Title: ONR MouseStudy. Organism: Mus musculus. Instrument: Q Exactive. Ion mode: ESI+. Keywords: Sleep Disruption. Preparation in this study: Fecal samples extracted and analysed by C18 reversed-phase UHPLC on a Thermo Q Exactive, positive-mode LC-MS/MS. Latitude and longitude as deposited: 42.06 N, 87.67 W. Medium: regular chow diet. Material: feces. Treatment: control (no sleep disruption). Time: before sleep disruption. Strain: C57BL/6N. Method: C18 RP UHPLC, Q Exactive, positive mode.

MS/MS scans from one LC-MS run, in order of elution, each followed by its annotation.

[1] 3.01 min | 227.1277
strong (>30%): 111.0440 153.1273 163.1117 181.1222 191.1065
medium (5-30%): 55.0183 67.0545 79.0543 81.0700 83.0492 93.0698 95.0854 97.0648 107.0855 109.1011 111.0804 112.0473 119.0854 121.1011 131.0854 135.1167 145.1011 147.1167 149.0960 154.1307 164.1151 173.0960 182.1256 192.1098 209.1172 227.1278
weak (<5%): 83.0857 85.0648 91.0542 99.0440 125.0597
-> Composition C12H19O4+; not identified further. May be an in-source fragment.
Assigned peaks: 55.0183: C3H3O+; 67.0545: C5H7+; 79.0543: C6H7+; 81.0700: C6H9+; 83.0492: C5H7O+; 91.0542: C7H7+; 93.0698: C7H9+; 95.0854: C7H11+; 97.0648: C6H9O+; 99.0440: C5H7O2+; 107.0855: C8H11+; 109.1011: C8H13+; 111.0440: C6H7O2+; 111.0804: C7H11O+; 119.0854: C9H11+; 125.0597: C7H9O2+; 131.0854: C10H11+ (C2H8O4 lost); 135.1167: C10H15+ (C2H4O4 lost); 145.1011: C11H13+ (CH6O4 lost); 147.1167: C11H15+ (CH4O4 lost); 149.0960: C10H13O+ (C2H6O3 lost); 153.1273: C10H17O+ (C2H2O3 lost); 163.1117: C11H15O+ (CH2O2 + H2O lost); 173.0960: C12H13O+ (3 H2O lost); 181.1222: C11H17O2+ (CH2O2 lost); 191.1065: C12H15O2+ (2 H2O lost); 209.1172: C12H17O3+ (H2O lost); 227.1278: C12H19O4+ (precursor)

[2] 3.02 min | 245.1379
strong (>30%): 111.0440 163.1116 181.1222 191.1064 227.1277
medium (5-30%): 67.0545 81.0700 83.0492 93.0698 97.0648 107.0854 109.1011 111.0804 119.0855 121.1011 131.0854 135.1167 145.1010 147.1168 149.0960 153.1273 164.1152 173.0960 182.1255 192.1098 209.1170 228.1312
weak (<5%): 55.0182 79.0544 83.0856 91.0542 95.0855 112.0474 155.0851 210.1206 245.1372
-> C12H21O5+; most likely C12H20O5 as [M+H]+. No structure assigned.
Structure candidates for C12H20O5 [M+H]+, most likely first: 4-Oxododecanedioic acid, O=C(O)CCCCCCCC(=O)CCC(=O)O 18%; other 82%
Assigned peaks: 67.0545: C5H7+; 79.0544: C6H7+; 81.0700: C6H9+; 83.0492: C5H7O+; 93.0698: C7H9+; 95.0855: C7H11+; 97.0648: C6H9O+; 107.0854: C8H11+; 109.1011: C8H13+; 111.0440: C6H7O2+; 111.0804: C7H11O+; 119.0855: C9H11+; 131.0854: C10H11+; 135.1167: C10H15+; 145.1010: C11H13+; 147.1168: C11H15+ (CH6O5 lost); 149.0960: C10H13O+ (C2H8O4 lost); 153.1273: C10H17O+ (C2H4O4 lost); 163.1116: C11H15O+ (CH6O4 lost); 173.0960: C12H13O+ (H8O4 lost); 181.1222: C11H17O2+ (CH2O2 + H2O lost); 191.1064: C12H15O2+ (3 H2O lost); 209.1170: C12H17O3+ (2 H2O lost); 227.1277: C12H19O4+ (H2O lost); 245.1372: C12H21O5+ (precursor)

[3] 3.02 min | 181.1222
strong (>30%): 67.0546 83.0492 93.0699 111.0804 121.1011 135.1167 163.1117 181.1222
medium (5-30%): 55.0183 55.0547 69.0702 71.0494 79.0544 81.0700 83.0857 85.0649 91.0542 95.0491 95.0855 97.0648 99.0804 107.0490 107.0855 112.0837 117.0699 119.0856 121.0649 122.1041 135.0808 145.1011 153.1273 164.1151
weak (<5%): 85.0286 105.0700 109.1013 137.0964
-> Composition C11H17O2+; not identified further. Possibly an in-source product of 1.
Assigned peaks: 55.0183: C3H3O+; 55.0547: C4H7+; 67.0546: C5H7+; 69.0702: C5H9+; 71.0494: C4H7O+; 79.0544: C6H7+; 81.0700: C6H9+; 83.0492: C5H7O+ (C6H10O lost); 83.0857: C6H11+ (C5H6O2 lost); 85.0286: C4H5O2+ (C7H12 lost); 85.0649: C5H9O+ (C6H8O lost); 91.0542: C7H7+ (C4H10O2 lost); 93.0699: C7H9+ (C4H8O2 lost); 95.0491: C6H7O+ (C5H10O lost); 95.0855: C7H11+ (C4H6O2 lost); 97.0648: C6H9O+ (C5H8O lost); 99.0804: C6H11O+ (C5H6O lost); 105.0700: C8H9+ (C3H8O2 lost); 107.0490: C7H7O+ (C4H10O lost); 107.0855: C8H11+ (C3H6O2 lost); 109.1013: C8H13+ (C3H4O2 lost); 111.0804: C7H11O+ (C4H6O lost); 117.0699: C9H9+ (C2H8O2 lost); 119.0856: C9H11+ (C2H6O2 lost); 121.0649: C8H9O+ (C3H8O lost); 135.0808: C9H11O+ (C2H6O lost); 135.1167: C10H15+ (CH2O2 lost); 137.0964: C9H13O+ (C2H4O lost); 145.1011: C11H13+ (2 H2O lost); 153.1273: C10H17O+ (CO lost); 163.1117: C11H15O+ (H2O lost); 181.1222: C11H17O2+ (precursor)

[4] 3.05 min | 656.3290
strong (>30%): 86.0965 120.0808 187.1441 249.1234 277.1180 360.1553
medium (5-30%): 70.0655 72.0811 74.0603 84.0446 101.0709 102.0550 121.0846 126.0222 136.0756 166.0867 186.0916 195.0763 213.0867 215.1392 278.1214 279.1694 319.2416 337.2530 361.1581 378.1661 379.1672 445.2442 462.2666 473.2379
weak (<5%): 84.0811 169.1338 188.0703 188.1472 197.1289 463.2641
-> C33H46N5O9+; most likely C33H45N5O9 as [M+H]+. No structure assigned. Class: Carboxylic acids and derivatives.
Structure candidates for C33H45N5O9 [M+H]+, most likely first: CCC(C)C(NC(=O)C(NC(=O)C(CCC(=O)O)NC(=O)C(N)Cc1ccccc1)C(C)O)C(=O)NC(Cc1ccccc1)C(=O)O (in silico) 7%; CC(C)CC(NC(=O)C(NC(=O)C(CCC(=O)O)NC(=O)C(N)Cc1ccccc1)C(C)O)C(=O)NC(Cc1ccccc1)C(=O)O (in silico) 6%; other 87%
Assigned peaks: 70.0655: C4H8N+; 72.0811: C4H10N+; 74.0603: C3H8NO+; 84.0446: C4H6NO+; 84.0811: C5H10N+; 86.0965: C5H12N+; 101.0709: C4H9N2O+; 102.0550: C4H8NO2+; 120.0808: C8H10N+; 136.0756: C8H10NO+; 166.0867: C9H12NO2+; 169.1338: C9H17N2O+; 186.0916: C12H12NO+; 187.1441: C9H19N2O2+; 188.0703: C11H10NO2+; 195.0763: C9H11N2O3+; 197.1289: C10H17N2O2+; 213.0867: C9H13N2O4+; 215.1392: C10H19N2O3+; 249.1234: C13H17N2O3+; 277.1180: C14H17N2O4+; 279.1694: C15H23N2O3+; 319.2416: C24H31+; 337.2530: C24H33O+; 360.1553: C18H22N3O5+; 378.1661: C18H24N3O6+; 463.2641: C21H39N2O9+; 473.2379: C24H33N4O6+

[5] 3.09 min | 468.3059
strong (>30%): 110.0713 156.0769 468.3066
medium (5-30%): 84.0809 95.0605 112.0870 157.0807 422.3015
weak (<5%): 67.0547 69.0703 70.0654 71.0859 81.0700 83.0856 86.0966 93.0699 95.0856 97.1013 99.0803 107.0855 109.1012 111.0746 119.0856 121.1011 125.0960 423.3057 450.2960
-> C24H42N3O6+; most likely C24H41N3O6 as [M+H]+. No structure assigned. Class: Carboxylic acids and derivatives.
Assigned peaks: 70.0654: C4H8N+; 71.0859: C5H11+; 81.0700: C6H9+; 84.0809: C5H10N+; 86.0966: C5H12N+; 95.0605: C5H7N2+; 95.0856: C7H11+; 99.0803: C6H11O+; 110.0713: C5H8N3+; 112.0870: C5H10N3+; 125.0960: C8H13O+; 156.0769: C6H10N3O2+; 422.3015: C23H40N3O4+ (CH2O2 lost); 468.3066: C24H42N3O6+ (precursor)

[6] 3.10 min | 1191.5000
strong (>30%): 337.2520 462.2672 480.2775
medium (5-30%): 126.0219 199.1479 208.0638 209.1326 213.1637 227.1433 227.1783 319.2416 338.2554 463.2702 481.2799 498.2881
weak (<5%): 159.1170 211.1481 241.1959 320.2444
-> Unknown.

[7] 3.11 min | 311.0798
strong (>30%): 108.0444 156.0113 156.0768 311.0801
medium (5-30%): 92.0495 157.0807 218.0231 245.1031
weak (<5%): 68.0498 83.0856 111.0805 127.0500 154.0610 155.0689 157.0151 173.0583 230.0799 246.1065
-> C12H14N4O4S, seen as [M+H]+. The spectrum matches Sulfadimethoxine, COc1cc(NS(=O)(=O)c2ccc(N)cc2)nc(OC)n1 (MSI level 2). Ambiguous: Sulfadoxine (COc1ncnc(NS(=O)(=O)c2ccc(N)cc2)c1OC) fits too. Class: Benzene and substituted derivatives.
Assigned peaks: 92.0495: C6H6N+; 108.0444: C6H6NO+; 127.0500: C5H7N2O2+; 154.0610: C6H8N3O2+; 156.0113: C6H6NO2S+; 156.0768: C6H10N3O2+; 218.0231: C6H8N3O4S+ (C6H7N lost); 245.1031: C12H13N4O2+ (H2O2S lost); 311.0801: C12H15N4O4S+ (precursor)

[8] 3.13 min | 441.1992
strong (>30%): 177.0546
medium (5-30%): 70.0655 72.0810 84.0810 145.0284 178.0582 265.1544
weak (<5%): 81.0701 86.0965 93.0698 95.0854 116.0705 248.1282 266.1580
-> Formula C24H28N2O6, ion [M+H]+. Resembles Diferuloyl putrescine (COc1cc(C=CC(=O)NCCCCNC(=O)C=Cc2ccc(O)c(OC)c2)ccc1O) but not peak for peak; possibly an isomer. Belongs to Benzenoids / Phenols.
Assigned peaks: 145.0284: C9H5O2+; 177.0546: C10H9O3+; 248.1282: C14H18NO3+; 265.1544: C14H21N2O3+

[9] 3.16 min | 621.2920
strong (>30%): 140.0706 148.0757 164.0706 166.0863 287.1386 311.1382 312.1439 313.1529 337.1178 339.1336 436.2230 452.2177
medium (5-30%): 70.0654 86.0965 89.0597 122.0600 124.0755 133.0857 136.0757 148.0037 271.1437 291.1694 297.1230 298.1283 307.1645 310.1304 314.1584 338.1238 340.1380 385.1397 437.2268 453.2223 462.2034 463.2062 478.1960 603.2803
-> C33H41N4O8+; most likely C33H40N4O8 as [M+H]+. No structure assigned. Class: Tetrapyrroles and derivatives.
Assigned peaks: 70.0654: C4H8N+; 86.0965: C5H12N+; 122.0600: C7H8NO+; 124.0755: C7H10NO+; 136.0757: C8H10NO+; 140.0706: C7H10NO2+; 148.0757: C9H10NO+; 164.0706: C9H10NO2+; 166.0863: C9H12NO2+; 271.1437: C16H19N2O2+; 287.1386: C16H19N2O3+; 291.1694: C16H23N2O3+; 297.1230: C17H17N2O3+; 307.1645: C16H23N2O4+; 310.1304: C15H20NO6+; 311.1382: C18H19N2O3+; 337.1178: C19H17N2O4+; 338.1238: C16H20NO7+; 339.1336: C19H19N2O4+; 385.1397: C20H21N2O6+; 436.2230: C25H30N3O4+; 452.2177: C25H30N3O5+; 478.1960: C26H28N3O6+; 603.2803: C33H39N4O7+ (H2O lost)

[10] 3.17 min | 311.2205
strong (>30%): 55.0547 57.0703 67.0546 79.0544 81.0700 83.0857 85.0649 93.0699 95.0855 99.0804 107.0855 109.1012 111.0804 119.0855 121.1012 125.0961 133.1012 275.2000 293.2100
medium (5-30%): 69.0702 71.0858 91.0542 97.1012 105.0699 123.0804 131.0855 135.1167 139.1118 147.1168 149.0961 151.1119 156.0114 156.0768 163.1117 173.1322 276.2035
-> Composition C18H31O4+; not identified further.
Assigned peaks: 55.0547: C4H7+; 57.0703: C4H9+; 67.0546: C5H7+; 69.0702: C5H9+; 71.0858: C5H11+; 79.0544: C6H7+; 81.0700: C6H9+; 83.0857: C6H11+; 85.0649: C5H9O+; 91.0542: C7H7+; 93.0699: C7H9+; 95.0855: C7H11+; 97.1012: C7H13+; 99.0804: C6H11O+; 105.0699: C8H9+; 107.0855: C8H11+; 109.1012: C8H13+; 111.0804: C7H11O+; 119.0855: C9H11+; 123.0804: C8H11O+; 125.0961: C8H13O+; 131.0855: C10H11+; 135.1167: C10H15+; 139.1118: C9H15O+; 147.1168: C11H15+; 149.0961: C10H13O+; 151.1119: C10H15O+; 163.1117: C11H15O+; 275.2000: C18H27O2+ (2 H2O lost); 293.2100: C18H29O3+ (H2O lost)

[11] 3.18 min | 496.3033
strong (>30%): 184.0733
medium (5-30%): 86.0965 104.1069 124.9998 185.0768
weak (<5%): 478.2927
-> [M+H]+ of PC 15:0, C23H46NO8P.
Assigned peaks: 86.0965: C5H12N+; 104.1069: C5H14NO+; 124.9998: C2H6O4P+; 184.0733: C5H15NO4P+

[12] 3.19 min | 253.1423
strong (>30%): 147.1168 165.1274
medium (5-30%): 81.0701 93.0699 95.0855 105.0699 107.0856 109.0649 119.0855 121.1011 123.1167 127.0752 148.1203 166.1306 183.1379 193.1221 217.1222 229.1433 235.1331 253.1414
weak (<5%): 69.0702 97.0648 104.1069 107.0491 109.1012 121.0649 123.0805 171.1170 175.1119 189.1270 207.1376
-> Composition C14H21O4+; not identified further.
Assigned peaks: 69.0702: C5H9+; 81.0701: C6H9+; 93.0699: C7H9+; 95.0855: C7H11+; 105.0699: C8H9+; 107.0856: C8H11+; 109.0649: C7H9O+; 119.0855: C9H11+; 121.0649: C8H9O+; 123.0805: C8H11O+; 123.1167: C9H15+; 127.0752: C7H11O2+; 147.1168: C11H15+; 165.1274: C11H17O+ (C3H4O3 lost); 175.1119: C12H15O+ (C2H6O3 lost); 183.1379: C11H19O2+ (C3H2O2 lost); 189.1270: C13H17O+ (CH2O2 + H2O lost); 193.1221: C12H17O2+ (C2H4O2 lost); 207.1376: C13H19O2+ (CH2O2 lost); 217.1222: C14H17O2+ (2 H2O lost); 235.1331: C14H19O3+ (H2O lost); 253.1414: C14H21O4+ (precursor)

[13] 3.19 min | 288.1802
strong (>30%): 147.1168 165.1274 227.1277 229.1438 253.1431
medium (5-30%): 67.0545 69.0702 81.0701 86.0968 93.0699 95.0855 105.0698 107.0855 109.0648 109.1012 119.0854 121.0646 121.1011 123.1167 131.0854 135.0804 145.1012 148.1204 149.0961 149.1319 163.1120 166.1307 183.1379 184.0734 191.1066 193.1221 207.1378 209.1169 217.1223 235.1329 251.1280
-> C14H26NO5+; most likely C14H22O5 as [M+NH4]+. No structure assigned.
Assigned peaks: 67.0545: C5H7+; 69.0702: C5H9+; 81.0701: C6H9+; 93.0699: C7H9+; 95.0855: C7H11+; 105.0698: C8H9+; 107.0855: C8H11+; 109.0648: C7H9O+; 109.1012: C8H13+; 119.0854: C9H11+; 121.0646: C8H9O+; 123.1167: C9H15+; 131.0854: C10H11+; 135.0804: C9H11O+; 145.1012: C11H13+; 147.1168: C11H15+; 149.0961: C10H13O+; 149.1319: C11H17+; 163.1120: C11H15O+; 165.1274: C11H17O+; 183.1379: C11H19O2+; 191.1066: C12H15O2+ (C2H11NO3 lost); 193.1221: C12H17O2+ (C2H9NO3 lost); 207.1378: C13H19O2+ (CH7NO3 lost); 209.1169: C12H17O3+ (C2H9NO2 lost); 217.1223: C14H17O2+ (H9NO3 lost); 227.1277: C12H19O4+ (C2H7NO lost); 229.1438: C12H21O4+ (C2H5NO lost); 235.1329: C14H19O3+ (2 H2O + NH3 lost); 253.1431: C14H21O4+ (H2O + NH3 lost)

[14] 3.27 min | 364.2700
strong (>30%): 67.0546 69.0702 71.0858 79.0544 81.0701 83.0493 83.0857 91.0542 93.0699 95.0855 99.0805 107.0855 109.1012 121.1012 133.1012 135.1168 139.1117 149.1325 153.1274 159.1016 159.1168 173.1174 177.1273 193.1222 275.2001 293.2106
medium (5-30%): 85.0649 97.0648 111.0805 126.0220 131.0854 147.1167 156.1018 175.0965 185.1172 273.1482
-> Composition C18H38NO6+; not identified further. Class: Fatty Acyls.
Assigned peaks: 67.0546: C5H7+; 69.0702: C5H9+; 71.0858: C5H11+; 79.0544: C6H7+; 81.0701: C6H9+; 83.0493: C5H7O+; 83.0857: C6H11+; 85.0649: C5H9O+; 91.0542: C7H7+; 93.0699: C7H9+; 95.0855: C7H11+; 97.0648: C6H9O+; 99.0805: C6H11O+; 107.0855: C8H11+; 109.1012: C8H13+; 111.0805: C7H11O+; 131.0854: C10H11+; 135.1168: C10H15+; 139.1117: C9H15O+; 147.1167: C11H15+; 149.1325: C11H17+; 153.1274: C10H17O+; 156.1018: C8H14NO2+; 159.1016: C8H15O3+; 159.1168: C12H15+; 173.1174: C9H17O3+; 175.0965: C8H15O4+; 177.1273: C12H17O+; 185.1172: C10H17O3+; 193.1222: C12H17O2+; 275.2001: C18H27O2+ (H11NO4 lost); 293.2106: C18H29O3+ (H9NO3 lost)

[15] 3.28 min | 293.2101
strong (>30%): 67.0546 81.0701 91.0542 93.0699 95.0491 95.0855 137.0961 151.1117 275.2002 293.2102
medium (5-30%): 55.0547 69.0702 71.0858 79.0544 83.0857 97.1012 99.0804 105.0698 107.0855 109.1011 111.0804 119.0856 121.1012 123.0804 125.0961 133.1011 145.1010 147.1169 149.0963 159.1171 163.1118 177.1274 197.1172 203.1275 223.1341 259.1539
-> Composition C18H29O3+; not identified further.
Assigned peaks: 55.0547: C4H7+; 67.0546: C5H7+; 69.0702: C5H9+; 71.0858: C5H11+; 79.0544: C6H7+; 81.0701: C6H9+; 83.0857: C6H11+; 91.0542: C7H7+; 93.0699: C7H9+; 95.0491: C6H7O+; 95.0855: C7H11+; 97.1012: C7H13+; 99.0804: C6H11O+; 105.0698: C8H9+; 107.0855: C8H11+; 109.1011: C8H13+; 111.0804: C7H11O+; 119.0856: C9H11+; 123.0804: C8H11O+; 125.0961: C8H13O+; 137.0961: C9H13O+; 145.1010: C11H13+; 147.1169: C11H15+; 149.0963: C10H13O+; 151.1117: C10H15O+; 159.1171: C12H15+; 163.1118: C11H15O+; 177.1274: C12H17O+; 197.1172: C11H17O3+ (C7H12 lost); 223.1341: C13H19O3+ (C5H10 lost); 275.2002: C18H27O2+ (H2O lost); 293.2102: C18H29O3+ (precursor)

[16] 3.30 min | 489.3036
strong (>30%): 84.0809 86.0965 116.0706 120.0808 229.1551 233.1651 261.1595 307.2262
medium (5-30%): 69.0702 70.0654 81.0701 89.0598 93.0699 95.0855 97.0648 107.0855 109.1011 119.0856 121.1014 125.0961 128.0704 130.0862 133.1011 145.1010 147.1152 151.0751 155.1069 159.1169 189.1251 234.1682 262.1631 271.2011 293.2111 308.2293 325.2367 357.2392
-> C26H41N4O5+; most likely C26H40N4O5 as [M+H]+. No structure assigned. Class: Polypeptides.
Assigned peaks: 69.0702: C5H9+; 70.0654: C4H8N+; 81.0701: C6H9+; 84.0809: C5H10N+; 86.0965: C5H12N+; 93.0699: C7H9+; 95.0855: C7H11+; 97.0648: C6H9O+; 107.0855: C8H11+; 109.1011: C8H13+; 116.0706: C5H10NO2+; 119.0856: C9H11+; 120.0808: C8H10N+; 125.0961: C8H13O+; 128.0704: C6H10NO2+; 130.0862: C6H12NO2+; 145.1010: C11H13+; 151.0751: C9H11O2+; 155.1069: C9H15O2+; 159.1169: C12H15+; 229.1551: C11H21N2O3+; 233.1651: C14H21N2O+; 261.1595: C15H21N2O2+; 271.2011: C14H27N2O3+; 293.2111: C18H29O3+; 307.2262: C19H31O3+; 357.2392: C18H33N2O5+

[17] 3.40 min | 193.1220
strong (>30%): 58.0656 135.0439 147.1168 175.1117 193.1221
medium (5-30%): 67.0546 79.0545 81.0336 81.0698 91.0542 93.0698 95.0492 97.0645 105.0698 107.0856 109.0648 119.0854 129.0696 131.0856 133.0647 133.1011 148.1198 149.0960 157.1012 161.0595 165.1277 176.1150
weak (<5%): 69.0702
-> Composition C12H17O2+; not identified further.
Assigned peaks: 67.0546: C5H7+; 69.0702: C5H9+; 79.0545: C6H7+; 81.0336: C5H5O+; 81.0698: C6H9+; 91.0542: C7H7+; 93.0698: C7H9+; 95.0492: C6H7O+ (C6H10O lost); 97.0645: C6H9O+ (C6H8O lost); 105.0698: C8H9+ (C4H8O2 lost); 107.0856: C8H11+ (C4H6O2 lost); 109.0648: C7H9O+ (C5H8O lost); 119.0854: C9H11+ (C3H6O2 lost); 129.0696: C10H9+ (C2H8O2 lost); 131.0856: C10H11+ (C2H6O2 lost); 133.0647: C9H9O+ (C3H8O lost); 135.0439: C8H7O2+ (C4H10 lost); 147.1168: C11H15+ (CH2O2 lost); 149.0960: C10H13O+ (C2H4O lost); 157.1012: C12H13+ (2 H2O lost); 165.1277: C11H17O+ (CO lost); 175.1117: C12H15O+ (H2O lost); 193.1221: C12H17O2+ (precursor)

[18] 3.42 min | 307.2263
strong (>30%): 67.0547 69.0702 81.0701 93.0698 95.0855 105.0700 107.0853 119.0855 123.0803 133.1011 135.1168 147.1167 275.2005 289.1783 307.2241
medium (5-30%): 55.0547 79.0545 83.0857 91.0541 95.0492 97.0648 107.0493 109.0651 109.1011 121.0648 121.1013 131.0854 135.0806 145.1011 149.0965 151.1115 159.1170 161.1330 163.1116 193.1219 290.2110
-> Composition C19H31O3+; not identified further.
Assigned peaks: 55.0547: C4H7+; 67.0547: C5H7+; 69.0702: C5H9+; 79.0545: C6H7+; 81.0701: C6H9+; 83.0857: C6H11+; 91.0541: C7H7+; 93.0698: C7H9+; 95.0492: C6H7O+; 95.0855: C7H11+; 97.0648: C6H9O+; 105.0700: C8H9+; 107.0493: C7H7O+; 107.0853: C8H11+; 109.0651: C7H9O+; 109.1011: C8H13+; 119.0855: C9H11+; 121.0648: C8H9O+; 123.0803: C8H11O+; 131.0854: C10H11+; 135.0806: C9H11O+; 135.1168: C10H15+; 145.1011: C11H13+; 147.1167: C11H15+; 149.0965: C10H13O+; 151.1115: C10H15O+; 159.1170: C12H15+; 161.1330: C12H17+; 163.1116: C11H15O+; 193.1219: C12H17O2+; 275.2005: C18H27O2+ (CH4O lost); 307.2241: C19H31O3+ (precursor)
